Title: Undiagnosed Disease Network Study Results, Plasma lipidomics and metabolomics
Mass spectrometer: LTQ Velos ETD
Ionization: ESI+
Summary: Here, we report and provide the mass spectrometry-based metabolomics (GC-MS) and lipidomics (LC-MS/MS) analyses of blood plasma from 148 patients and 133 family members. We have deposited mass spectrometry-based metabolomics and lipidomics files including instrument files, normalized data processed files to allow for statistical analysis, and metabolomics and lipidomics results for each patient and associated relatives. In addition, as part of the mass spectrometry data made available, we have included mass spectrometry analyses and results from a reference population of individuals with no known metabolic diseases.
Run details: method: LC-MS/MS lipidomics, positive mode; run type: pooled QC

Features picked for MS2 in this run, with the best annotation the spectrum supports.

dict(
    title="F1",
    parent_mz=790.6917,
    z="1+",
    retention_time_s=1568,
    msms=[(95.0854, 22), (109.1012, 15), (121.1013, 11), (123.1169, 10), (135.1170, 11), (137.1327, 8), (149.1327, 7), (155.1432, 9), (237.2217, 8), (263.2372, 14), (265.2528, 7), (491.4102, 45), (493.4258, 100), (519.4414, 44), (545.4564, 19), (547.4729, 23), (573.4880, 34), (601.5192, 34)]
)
[M+NH4]+ of TG 46:3, C49H88O6 (rule-based lipid annotation).
Assigned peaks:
601.5192: C39H69O4+
573.4880: C37H65O4+
547.4729: C35H63O4+
545.4564: C35H61O4+
519.4414: C33H59O4+
493.4258: C31H57O4+
491.4102: C31H55O4+
265.2528: C18H33O+
263.2372: C18H31O+
237.2217: C16H29O+
155.1432: C10H19O+
149.1327: C11H17+
137.1327: C10H17+
135.1170: C10H15+
123.1169: C9H15+
121.1013: C9H13+
109.1012: C8H13+
95.0854: C7H11+

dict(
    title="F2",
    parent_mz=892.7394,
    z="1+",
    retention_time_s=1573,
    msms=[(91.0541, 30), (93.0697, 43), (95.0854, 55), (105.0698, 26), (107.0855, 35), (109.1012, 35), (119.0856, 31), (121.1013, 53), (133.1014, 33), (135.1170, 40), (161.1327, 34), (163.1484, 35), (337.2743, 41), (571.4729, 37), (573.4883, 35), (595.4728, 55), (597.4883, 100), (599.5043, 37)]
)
Lipid: TG 54:8 (C57H94O6, [M+NH4]+).
Assigned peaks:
599.5043: C39H67O4+
597.4883: C39H65O4+
595.4728: C39H63O4+
573.4883: C37H65O4+
571.4729: C37H63O4+
337.2743: C21H37O3+
163.1484: C12H19+
161.1327: C12H17+
135.1170: C10H15+
133.1014: C10H13+
121.1013: C9H13+
119.0856: C9H11+
109.1012: C8H13+
107.0855: C8H11+
105.0698: C8H9+
95.0854: C7H11+
93.0697: C7H9+
91.0541: C7H7+

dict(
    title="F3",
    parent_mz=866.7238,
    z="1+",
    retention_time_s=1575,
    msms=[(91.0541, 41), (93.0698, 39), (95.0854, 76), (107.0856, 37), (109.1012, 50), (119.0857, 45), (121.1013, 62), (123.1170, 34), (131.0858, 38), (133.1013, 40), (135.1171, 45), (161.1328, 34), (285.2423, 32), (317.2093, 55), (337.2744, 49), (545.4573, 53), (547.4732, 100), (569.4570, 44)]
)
Level 3: TG 52:7 | C55H92O6 | [M+NH4]+.
Assigned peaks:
569.4570: C37H61O4+
547.4732: C35H63O4+
545.4573: C35H61O4+
337.2744: C21H37O3+
285.2423: C17H33O3+
161.1328: C12H17+
135.1171: C10H15+
133.1013: C10H13+
131.0858: C10H11+
123.1170: C9H15+
121.1013: C9H13+
119.0857: C9H11+
109.1012: C8H13+
107.0856: C8H11+
95.0854: C7H11+
93.0698: C7H9+
91.0541: C7H7+

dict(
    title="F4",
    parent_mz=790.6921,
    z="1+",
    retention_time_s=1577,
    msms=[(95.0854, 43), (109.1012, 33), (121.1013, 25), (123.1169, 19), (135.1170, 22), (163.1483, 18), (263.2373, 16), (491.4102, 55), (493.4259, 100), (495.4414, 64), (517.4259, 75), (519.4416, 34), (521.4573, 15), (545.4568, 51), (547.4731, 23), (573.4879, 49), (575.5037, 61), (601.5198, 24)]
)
Level 3: TG 46:3 | C49H88O6 | [M+NH4]+. Sum composition; the individual chains are not resolved.
Assigned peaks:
601.5198: C39H69O4+
575.5037: C37H67O4+
573.4879: C37H65O4+
547.4731: C35H63O4+
545.4568: C35H61O4+
521.4573: C33H61O4+
519.4416: C33H59O4+
517.4259: C33H57O4+
495.4414: C31H59O4+
493.4259: C31H57O4+
491.4102: C31H55O4+
263.2373: C18H31O+
163.1483: C12H19+
135.1170: C10H15+
123.1169: C9H15+
121.1013: C9H13+
109.1012: C8H13+
95.0854: C7H11+

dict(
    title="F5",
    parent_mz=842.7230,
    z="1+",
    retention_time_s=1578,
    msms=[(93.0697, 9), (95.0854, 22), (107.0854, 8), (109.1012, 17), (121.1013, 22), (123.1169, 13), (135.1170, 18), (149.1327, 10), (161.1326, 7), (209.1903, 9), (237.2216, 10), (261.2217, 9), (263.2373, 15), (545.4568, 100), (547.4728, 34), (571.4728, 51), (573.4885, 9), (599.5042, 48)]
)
[M+NH4]+ of TG 50:5, C53H92O6 (rule-based lipid annotation).
Assigned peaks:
599.5042: C39H67O4+
573.4885: C37H65O4+
571.4728: C37H63O4+
547.4728: C35H63O4+
545.4568: C35H61O4+
263.2373: C18H31O+
261.2217: C18H29O+
237.2216: C16H29O+
209.1903: C14H25O+
161.1326: C12H17+
149.1327: C11H17+
135.1170: C10H15+
123.1169: C9H15+
121.1013: C9H13+
109.1012: C8H13+
107.0854: C8H11+
95.0854: C7H11+
93.0697: C7H9+

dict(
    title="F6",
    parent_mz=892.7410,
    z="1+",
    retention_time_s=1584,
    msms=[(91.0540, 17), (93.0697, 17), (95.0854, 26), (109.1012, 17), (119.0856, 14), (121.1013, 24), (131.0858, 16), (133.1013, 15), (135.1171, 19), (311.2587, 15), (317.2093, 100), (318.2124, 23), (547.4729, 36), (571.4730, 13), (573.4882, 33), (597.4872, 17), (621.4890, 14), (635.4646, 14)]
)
[M+NH4]+ of TG 54:8, C57H94O6 (rule-based lipid annotation). Sum composition; the individual chains are not resolved.
Assigned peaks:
635.4646: C41H63O5+
621.4890: C41H65O4+
597.4872: C39H65O4+
573.4882: C37H65O4+
571.4730: C37H63O4+
547.4729: C35H63O4+
311.2587: C19H35O3+
135.1171: C10H15+
133.1013: C10H13+
131.0858: C10H11+
121.1013: C9H13+
119.0856: C9H11+
109.1012: C8H13+
95.0854: C7H11+
93.0697: C7H9+
91.0540: C7H7+

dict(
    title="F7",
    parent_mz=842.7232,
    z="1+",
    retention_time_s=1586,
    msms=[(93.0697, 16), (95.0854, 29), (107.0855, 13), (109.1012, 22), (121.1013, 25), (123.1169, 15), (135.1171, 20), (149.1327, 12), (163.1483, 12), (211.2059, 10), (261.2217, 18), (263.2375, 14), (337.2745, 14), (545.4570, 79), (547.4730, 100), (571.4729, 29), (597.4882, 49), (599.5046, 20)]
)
triacylglycerol; TG 50:5; C53H92O6; [M+NH4]+. Sum composition; the individual chains are not resolved.
Assigned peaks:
599.5046: C39H67O4+
597.4882: C39H65O4+
571.4729: C37H63O4+
547.4730: C35H63O4+
545.4570: C35H61O4+
337.2745: C21H37O3+
263.2375: C18H31O+
261.2217: C18H29O+
211.2059: C14H27O+
163.1483: C12H19+
149.1327: C11H17+
135.1171: C10H15+
123.1169: C9H15+
121.1013: C9H13+
109.1012: C8H13+
107.0855: C8H11+
95.0854: C7H11+
93.0697: C7H9+

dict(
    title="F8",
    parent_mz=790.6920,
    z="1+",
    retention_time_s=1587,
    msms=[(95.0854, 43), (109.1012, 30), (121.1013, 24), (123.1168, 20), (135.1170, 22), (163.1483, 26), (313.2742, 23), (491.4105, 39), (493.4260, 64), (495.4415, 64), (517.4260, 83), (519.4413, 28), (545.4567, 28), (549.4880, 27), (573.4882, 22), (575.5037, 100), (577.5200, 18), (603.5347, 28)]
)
[M+NH4]+ of TG 46:3, C49H88O6 (rule-based lipid annotation).
Assigned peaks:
603.5347: C39H71O4+
577.5200: C37H69O4+
575.5037: C37H67O4+
573.4882: C37H65O4+
549.4880: C35H65O4+
545.4567: C35H61O4+
519.4413: C33H59O4+
517.4260: C33H57O4+
495.4415: C31H59O4+
493.4260: C31H57O4+
491.4105: C31H55O4+
313.2742: C19H37O3+
163.1483: C12H19+
135.1170: C10H15+
123.1168: C9H15+
121.1013: C9H13+
109.1012: C8H13+
95.0854: C7H11+

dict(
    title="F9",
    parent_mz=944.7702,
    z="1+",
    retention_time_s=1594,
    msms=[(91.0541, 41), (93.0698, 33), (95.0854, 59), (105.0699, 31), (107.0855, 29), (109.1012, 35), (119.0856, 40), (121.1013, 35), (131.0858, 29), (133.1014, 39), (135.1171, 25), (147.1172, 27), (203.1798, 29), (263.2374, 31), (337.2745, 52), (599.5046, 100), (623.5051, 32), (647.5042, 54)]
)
[M+NH4]+ of TG 58:10, C61H98O6 (rule-based lipid annotation). Only the total of carbons and double bonds is known.
Assigned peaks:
647.5042: C43H67O4+
623.5051: C41H67O4+
599.5046: C39H67O4+
337.2745: C21H37O3+
263.2374: C18H31O+
203.1798: C15H23+
147.1172: C11H15+
135.1171: C10H15+
133.1014: C10H13+
131.0858: C10H11+
121.1013: C9H13+
119.0856: C9H11+
109.1012: C8H13+
107.0855: C8H11+
105.0699: C8H9+
95.0854: C7H11+
93.0698: C7H9+
91.0541: C7H7+

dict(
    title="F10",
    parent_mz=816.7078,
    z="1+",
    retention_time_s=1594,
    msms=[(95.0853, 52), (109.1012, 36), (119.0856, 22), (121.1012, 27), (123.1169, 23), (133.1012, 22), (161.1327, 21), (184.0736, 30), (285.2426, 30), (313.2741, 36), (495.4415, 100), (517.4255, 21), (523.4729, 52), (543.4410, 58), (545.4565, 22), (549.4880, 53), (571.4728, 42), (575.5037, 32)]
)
[M+NH4]+ of TG 48:4, C51H90O6 (rule-based lipid annotation). Only the total of carbons and double bonds is known.
Assigned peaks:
575.5037: C37H67O4+
571.4728: C37H63O4+
549.4880: C35H65O4+
545.4565: C35H61O4+
543.4410: C35H59O4+
523.4729: C33H63O4+
517.4255: C33H57O4+
495.4415: C31H59O4+
313.2741: C19H37O3+
285.2426: C17H33O3+
161.1327: C12H17+
133.1012: C10H13+
123.1169: C9H15+
121.1012: C9H13+
119.0856: C9H11+
109.1012: C8H13+
95.0853: C7H11+

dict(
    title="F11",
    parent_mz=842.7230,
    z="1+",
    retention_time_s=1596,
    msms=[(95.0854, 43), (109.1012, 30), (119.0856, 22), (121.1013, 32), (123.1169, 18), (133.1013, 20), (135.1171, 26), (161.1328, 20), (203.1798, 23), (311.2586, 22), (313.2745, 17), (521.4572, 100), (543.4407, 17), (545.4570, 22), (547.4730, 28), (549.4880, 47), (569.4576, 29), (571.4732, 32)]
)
Lipid: TG 50:5 (C53H92O6, [M+NH4]+).
Assigned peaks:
571.4732: C37H63O4+
569.4576: C37H61O4+
549.4880: C35H65O4+
547.4730: C35H63O4+
545.4570: C35H61O4+
543.4407: C35H59O4+
521.4572: C33H61O4+
313.2745: C19H37O3+
311.2586: C19H35O3+
203.1798: C15H23+
161.1328: C12H17+
135.1171: C10H15+
133.1013: C10H13+
123.1169: C9H15+
121.1013: C9H13+
119.0856: C9H11+
109.1012: C8H13+
95.0854: C7H11+

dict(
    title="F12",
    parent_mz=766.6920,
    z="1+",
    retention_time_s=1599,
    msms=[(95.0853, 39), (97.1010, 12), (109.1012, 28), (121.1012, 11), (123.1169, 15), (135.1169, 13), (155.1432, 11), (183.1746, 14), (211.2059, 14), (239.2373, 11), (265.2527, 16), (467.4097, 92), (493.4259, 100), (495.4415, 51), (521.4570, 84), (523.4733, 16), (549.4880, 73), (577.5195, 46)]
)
[M+NH4]+ of TG 44:1, C47H88O6 (rule-based lipid annotation). Only the total of carbons and double bonds is known.
Assigned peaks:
577.5195: C37H69O4+
549.4880: C35H65O4+
523.4733: C33H63O4+
521.4570: C33H61O4+
495.4415: C31H59O4+
493.4259: C31H57O4+
467.4097: C29H55O4+
265.2527: C18H33O+
239.2373: C16H31O+
211.2059: C14H27O+
183.1746: C12H23O+
155.1432: C10H19O+
135.1169: C10H15+
123.1169: C9H15+
121.1012: C9H13+
109.1012: C8H13+
97.1010: C7H13+
95.0853: C7H11+

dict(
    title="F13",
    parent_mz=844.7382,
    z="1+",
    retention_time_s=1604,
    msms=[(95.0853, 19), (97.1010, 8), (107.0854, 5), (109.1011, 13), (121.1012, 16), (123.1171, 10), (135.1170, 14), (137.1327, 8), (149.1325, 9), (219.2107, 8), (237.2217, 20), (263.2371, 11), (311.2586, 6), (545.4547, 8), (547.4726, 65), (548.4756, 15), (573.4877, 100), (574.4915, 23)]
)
triacylglycerol; TG 50:4; C53H94O6; [M+NH4]+.
Assigned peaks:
573.4877: C37H65O4+
547.4726: C35H63O4+
545.4547: C35H61O4+
311.2586: C19H35O3+
263.2371: C18H31O+
237.2217: C16H29O+
219.2107: C16H27+
149.1325: C11H17+
137.1327: C10H17+
135.1170: C10H15+
123.1171: C9H15+
121.1012: C9H13+
109.1011: C8H13+
107.0854: C8H11+
97.1010: C7H13+
95.0853: C7H11+

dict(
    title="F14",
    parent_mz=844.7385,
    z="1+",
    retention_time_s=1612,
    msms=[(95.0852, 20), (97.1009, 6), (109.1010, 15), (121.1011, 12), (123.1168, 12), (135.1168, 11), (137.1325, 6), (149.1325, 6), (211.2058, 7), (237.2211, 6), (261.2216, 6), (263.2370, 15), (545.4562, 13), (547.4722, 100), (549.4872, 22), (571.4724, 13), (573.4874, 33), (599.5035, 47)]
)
Lipid: TG 50:4 (C53H94O6, [M+NH4]+).
Assigned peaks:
599.5035: C39H67O4+
573.4874: C37H65O4+
571.4724: C37H63O4+
549.4872: C35H65O4+
547.4722: C35H63O4+
545.4562: C35H61O4+
263.2370: C18H31O+
261.2216: C18H29O+
237.2211: C16H29O+
211.2058: C14H27O+
149.1325: C11H17+
137.1325: C10H17+
135.1168: C10H15+
123.1168: C9H15+
121.1011: C9H13+
109.1010: C8H13+
97.1009: C7H13+
95.0852: C7H11+

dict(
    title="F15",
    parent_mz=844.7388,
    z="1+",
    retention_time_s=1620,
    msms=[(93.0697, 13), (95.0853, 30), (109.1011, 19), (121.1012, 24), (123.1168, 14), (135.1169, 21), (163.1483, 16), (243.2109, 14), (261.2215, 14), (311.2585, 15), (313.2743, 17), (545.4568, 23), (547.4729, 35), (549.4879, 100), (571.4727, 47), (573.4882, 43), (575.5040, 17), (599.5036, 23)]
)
triacylglycerol; TG 50:4; C53H94O6; [M+NH4]+.
Assigned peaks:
599.5036: C39H67O4+
575.5040: C37H67O4+
573.4882: C37H65O4+
571.4727: C37H63O4+
549.4879: C35H65O4+
547.4729: C35H63O4+
545.4568: C35H61O4+
313.2743: C19H37O3+
311.2585: C19H35O3+
261.2215: C18H29O+
243.2109: C18H27+
163.1483: C12H19+
135.1169: C10H15+
123.1168: C9H15+
121.1012: C9H13+
109.1011: C8H13+
95.0853: C7H11+
93.0697: C7H9+

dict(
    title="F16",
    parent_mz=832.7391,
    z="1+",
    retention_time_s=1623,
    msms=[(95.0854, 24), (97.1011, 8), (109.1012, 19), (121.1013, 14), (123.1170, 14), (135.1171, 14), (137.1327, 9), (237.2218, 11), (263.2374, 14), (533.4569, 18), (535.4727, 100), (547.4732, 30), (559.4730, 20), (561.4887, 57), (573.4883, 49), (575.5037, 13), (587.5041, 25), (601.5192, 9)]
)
[M+NH4]+ of TG 49:3, C52H94O6 (rule-based lipid annotation). Sum composition; the individual chains are not resolved.
Assigned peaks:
601.5192: C39H69O4+
587.5041: C38H67O4+
575.5037: C37H67O4+
573.4883: C37H65O4+
561.4887: C36H65O4+
559.4730: C36H63O4+
547.4732: C35H63O4+
535.4727: C34H63O4+
533.4569: C34H61O4+
263.2374: C18H31O+
237.2218: C16H29O+
137.1327: C10H17+
135.1171: C10H15+
123.1170: C9H15+
121.1013: C9H13+
109.1012: C8H13+
97.1011: C7H13+
95.0854: C7H11+

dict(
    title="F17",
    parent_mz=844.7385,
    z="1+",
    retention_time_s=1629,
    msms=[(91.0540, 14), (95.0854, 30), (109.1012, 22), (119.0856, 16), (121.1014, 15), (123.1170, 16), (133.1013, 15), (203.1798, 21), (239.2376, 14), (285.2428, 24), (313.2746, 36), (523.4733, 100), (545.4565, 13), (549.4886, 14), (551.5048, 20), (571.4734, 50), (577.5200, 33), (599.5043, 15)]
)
Level 3: TG 50:4 | C53H94O6 | [M+NH4]+.
Assigned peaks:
599.5043: C39H67O4+
577.5200: C37H69O4+
571.4734: C37H63O4+
551.5048: C35H67O4+
549.4886: C35H65O4+
545.4565: C35H61O4+
523.4733: C33H63O4+
313.2746: C19H37O3+
285.2428: C17H33O3+
239.2376: C16H31O+
203.1798: C15H23+
133.1013: C10H13+
123.1170: C9H15+
121.1014: C9H13+
119.0856: C9H11+
109.1012: C8H13+
95.0854: C7H11+
91.0540: C7H7+

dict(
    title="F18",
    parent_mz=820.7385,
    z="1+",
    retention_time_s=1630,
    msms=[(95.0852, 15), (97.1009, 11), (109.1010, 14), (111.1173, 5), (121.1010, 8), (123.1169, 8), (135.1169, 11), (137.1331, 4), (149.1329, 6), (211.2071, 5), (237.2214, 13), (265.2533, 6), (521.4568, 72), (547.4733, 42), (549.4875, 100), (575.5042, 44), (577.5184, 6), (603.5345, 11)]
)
Lipid: TG 48:2 (C51H94O6, [M+NH4]+).
Assigned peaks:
603.5345: C39H71O4+
577.5184: C37H69O4+
575.5042: C37H67O4+
549.4875: C35H65O4+
547.4733: C35H63O4+
521.4568: C33H61O4+
265.2533: C18H33O+
237.2214: C16H29O+
149.1329: C11H17+
137.1331: C10H17+
135.1169: C10H15+
123.1169: C9H15+
121.1010: C9H13+
111.1173: C8H15+
109.1010: C8H13+
97.1009: C7H13+
95.0852: C7H11+

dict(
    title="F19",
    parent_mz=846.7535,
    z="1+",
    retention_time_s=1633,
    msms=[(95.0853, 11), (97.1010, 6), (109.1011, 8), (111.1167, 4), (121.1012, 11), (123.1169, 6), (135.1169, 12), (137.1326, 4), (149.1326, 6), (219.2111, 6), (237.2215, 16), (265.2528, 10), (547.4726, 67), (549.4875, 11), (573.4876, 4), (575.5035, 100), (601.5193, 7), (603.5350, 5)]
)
Level 3: TG 50:3 | C53H96O6 | [M+NH4]+. Only the total of carbons and double bonds is known.
Assigned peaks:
603.5350: C39H71O4+
601.5193: C39H69O4+
575.5035: C37H67O4+
573.4876: C37H65O4+
549.4875: C35H65O4+
547.4726: C35H63O4+
265.2528: C18H33O+
237.2215: C16H29O+
219.2111: C16H27+
149.1326: C11H17+
137.1326: C10H17+
135.1169: C10H15+
123.1169: C9H15+
121.1012: C9H13+
111.1167: C8H15+
109.1011: C8H13+
97.1010: C7H13+
95.0853: C7H11+

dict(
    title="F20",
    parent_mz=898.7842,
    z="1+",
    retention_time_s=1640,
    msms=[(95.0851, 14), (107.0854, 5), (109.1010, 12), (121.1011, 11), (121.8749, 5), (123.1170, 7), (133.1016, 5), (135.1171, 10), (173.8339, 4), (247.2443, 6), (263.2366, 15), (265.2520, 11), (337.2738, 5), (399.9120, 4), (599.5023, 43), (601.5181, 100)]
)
[M+NH4]+ of TG 54:5, C57H100O6 (rule-based lipid annotation).
Assigned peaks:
601.5181: C39H69O4+
599.5023: C39H67O4+
337.2738: C21H37O3+
265.2520: C18H33O+
263.2366: C18H31O+
135.1171: C10H15+
133.1016: C10H13+
123.1170: C9H15+
121.1011: C9H13+
109.1010: C8H13+
107.0854: C8H11+
95.0851: C7H11+

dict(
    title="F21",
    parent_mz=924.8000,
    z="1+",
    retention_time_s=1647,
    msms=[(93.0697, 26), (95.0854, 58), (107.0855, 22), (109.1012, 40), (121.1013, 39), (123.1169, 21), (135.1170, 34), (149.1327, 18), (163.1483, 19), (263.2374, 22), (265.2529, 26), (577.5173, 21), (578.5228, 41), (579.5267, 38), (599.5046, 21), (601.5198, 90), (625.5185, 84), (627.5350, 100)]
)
[M+NH4]+ of TG 56:6, C59H102O6 (rule-based lipid annotation). Sum composition; the individual chains are not resolved.
Assigned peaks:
627.5350: C41H71O4+
625.5185: C41H69O4+
601.5198: C39H69O4+
599.5046: C39H67O4+
577.5173: C37H69O4+
265.2529: C18H33O+
263.2374: C18H31O+
163.1483: C12H19+
149.1327: C11H17+
135.1170: C10H15+
123.1169: C9H15+
121.1013: C9H13+
109.1012: C8H13+
107.0855: C8H11+
95.0854: C7H11+
93.0697: C7H9+

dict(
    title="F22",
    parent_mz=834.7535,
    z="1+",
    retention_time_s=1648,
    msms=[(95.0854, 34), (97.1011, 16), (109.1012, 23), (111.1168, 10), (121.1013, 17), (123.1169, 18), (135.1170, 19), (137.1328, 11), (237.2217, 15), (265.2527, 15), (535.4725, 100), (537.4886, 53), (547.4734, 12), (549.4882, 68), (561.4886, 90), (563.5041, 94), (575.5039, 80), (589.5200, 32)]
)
triacylglycerol; TG 49:2; C52H96O6; [M+NH4]+. Sum composition; the individual chains are not resolved.
Assigned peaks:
589.5200: C38H69O4+
575.5039: C37H67O4+
563.5041: C36H67O4+
561.4886: C36H65O4+
549.4882: C35H65O4+
547.4734: C35H63O4+
537.4886: C34H65O4+
535.4725: C34H63O4+
265.2527: C18H33O+
237.2217: C16H29O+
137.1328: C10H17+
135.1170: C10H15+
123.1169: C9H15+
121.1013: C9H13+
111.1168: C8H15+
109.1012: C8H13+
97.1011: C7H13+
95.0854: C7H11+

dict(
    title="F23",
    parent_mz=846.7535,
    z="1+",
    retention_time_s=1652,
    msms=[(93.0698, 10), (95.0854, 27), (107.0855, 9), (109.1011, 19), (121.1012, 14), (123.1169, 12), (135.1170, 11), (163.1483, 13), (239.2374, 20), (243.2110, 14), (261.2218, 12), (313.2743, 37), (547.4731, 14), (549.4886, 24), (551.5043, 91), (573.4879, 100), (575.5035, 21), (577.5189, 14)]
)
Lipid: TG 50:3 (C53H96O6, [M+NH4]+).
Assigned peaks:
577.5189: C37H69O4+
575.5035: C37H67O4+
573.4879: C37H65O4+
551.5043: C35H67O4+
549.4886: C35H65O4+
547.4731: C35H63O4+
313.2743: C19H37O3+
261.2218: C18H29O+
243.2110: C18H27+
239.2374: C16H31O+
163.1483: C12H19+
135.1170: C10H15+
123.1169: C9H15+
121.1012: C9H13+
109.1011: C8H13+
107.0855: C8H11+
95.0854: C7H11+
93.0698: C7H9+

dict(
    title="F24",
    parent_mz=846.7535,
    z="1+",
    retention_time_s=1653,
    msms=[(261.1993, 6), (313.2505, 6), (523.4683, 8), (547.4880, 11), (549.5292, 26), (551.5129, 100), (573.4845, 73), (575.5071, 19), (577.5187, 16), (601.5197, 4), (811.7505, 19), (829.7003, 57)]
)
Level 3: TG 50:3 | C53H96O6 | [M+NH4]+. Sum composition; the individual chains are not resolved.
Assigned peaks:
601.5197: C39H69O4+
577.5187: C37H69O4+

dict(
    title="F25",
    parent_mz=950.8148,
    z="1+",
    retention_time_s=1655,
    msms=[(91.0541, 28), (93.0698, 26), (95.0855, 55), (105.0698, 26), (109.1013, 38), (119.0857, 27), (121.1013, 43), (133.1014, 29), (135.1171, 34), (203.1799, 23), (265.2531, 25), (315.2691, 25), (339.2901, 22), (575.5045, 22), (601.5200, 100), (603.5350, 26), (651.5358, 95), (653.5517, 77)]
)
triacylglycerol; TG 58:7; C61H104O6; [M+NH4]+. Only the total of carbons and double bonds is known.
Assigned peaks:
653.5517: C43H73O4+
651.5358: C43H71O4+
603.5350: C39H71O4+
601.5200: C39H69O4+
575.5045: C37H67O4+
339.2901: C21H39O3+
315.2691: C22H35O+
265.2531: C18H33O+
203.1799: C15H23+
135.1171: C10H15+
133.1014: C10H13+
121.1013: C9H13+
119.0857: C9H11+
109.1013: C8H13+
105.0698: C8H9+
95.0855: C7H11+
93.0698: C7H9+
91.0541: C7H7+

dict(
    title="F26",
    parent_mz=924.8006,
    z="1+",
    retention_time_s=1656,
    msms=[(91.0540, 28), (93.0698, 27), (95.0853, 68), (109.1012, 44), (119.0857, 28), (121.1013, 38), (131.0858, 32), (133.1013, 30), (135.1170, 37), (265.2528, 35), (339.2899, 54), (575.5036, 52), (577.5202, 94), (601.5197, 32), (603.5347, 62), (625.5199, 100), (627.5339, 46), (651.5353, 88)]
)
Lipid: TG 56:6 (C59H102O6, [M+NH4]+).
Assigned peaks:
651.5353: C43H71O4+
627.5339: C41H71O4+
625.5199: C41H69O4+
603.5347: C39H71O4+
601.5197: C39H69O4+
577.5202: C37H69O4+
575.5036: C37H67O4+
339.2899: C21H39O3+
265.2528: C18H33O+
135.1170: C10H15+
133.1013: C10H13+
131.0858: C10H11+
121.1013: C9H13+
119.0857: C9H11+
109.1012: C8H13+
95.0853: C7H11+
93.0698: C7H9+
91.0540: C7H7+

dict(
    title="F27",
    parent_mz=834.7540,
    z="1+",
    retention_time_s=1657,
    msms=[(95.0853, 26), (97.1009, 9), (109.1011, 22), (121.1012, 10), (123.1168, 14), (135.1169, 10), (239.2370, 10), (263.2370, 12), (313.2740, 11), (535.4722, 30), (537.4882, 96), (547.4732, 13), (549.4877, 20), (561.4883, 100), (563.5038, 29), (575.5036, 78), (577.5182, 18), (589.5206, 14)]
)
Level 3: TG 49:2 | C52H96O6 | [M+NH4]+. Only the total of carbons and double bonds is known.
Assigned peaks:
589.5206: C38H69O4+
577.5182: C37H69O4+
575.5036: C37H67O4+
563.5038: C36H67O4+
561.4883: C36H65O4+
549.4877: C35H65O4+
547.4732: C35H63O4+
537.4882: C34H65O4+
535.4722: C34H63O4+
313.2740: C19H37O3+
263.2370: C18H31O+
239.2370: C16H31O+
135.1169: C10H15+
123.1168: C9H15+
121.1012: C9H13+
109.1011: C8H13+
97.1009: C7H13+
95.0853: C7H11+

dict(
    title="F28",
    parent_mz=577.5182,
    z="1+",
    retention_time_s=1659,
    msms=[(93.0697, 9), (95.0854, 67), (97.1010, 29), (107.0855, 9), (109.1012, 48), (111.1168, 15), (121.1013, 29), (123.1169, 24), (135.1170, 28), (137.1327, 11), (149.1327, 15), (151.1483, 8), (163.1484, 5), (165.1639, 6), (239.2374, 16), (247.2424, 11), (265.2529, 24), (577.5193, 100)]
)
The ion is C37H69O4+. Class: Glycerolipids. Estimated probability 1.00. Co-elutes with F26, which gives this ion as a fragment: possibly formed in the source.
Assigned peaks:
577.5193: C37H69O4+ precursor
265.2529: C18H33O+
247.2424: C18H31+
239.2374: C16H31O+
165.1639: C12H21+
163.1484: C12H19+
151.1483: C11H19+
149.1327: C11H17+
137.1327: C10H17+
135.1170: C10H15+
123.1169: C9H15+
121.1013: C9H13+
111.1168: C8H15+
109.1012: C8H13+
107.0855: C8H11+
97.1010: C7H13+
95.0854: C7H11+
93.0697: C7H9+

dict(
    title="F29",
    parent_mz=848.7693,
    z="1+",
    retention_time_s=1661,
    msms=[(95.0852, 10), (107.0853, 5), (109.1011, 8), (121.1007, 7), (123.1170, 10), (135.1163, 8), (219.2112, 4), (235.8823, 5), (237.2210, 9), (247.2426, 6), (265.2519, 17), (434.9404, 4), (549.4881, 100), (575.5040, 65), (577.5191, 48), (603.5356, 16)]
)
Lipid: TG 50:2 (C53H98O6, [M+NH4]+). Sum composition; the individual chains are not resolved.
Assigned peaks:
603.5356: C39H71O4+
577.5191: C37H69O4+
575.5040: C37H67O4+
549.4881: C35H65O4+
265.2519: C18H33O+
247.2426: C18H31+
237.2210: C16H29O+
219.2112: C16H27+
135.1163: C10H15+
123.1170: C9H15+
121.1007: C9H13+
109.1011: C8H13+
107.0853: C8H11+
95.0852: C7H11+
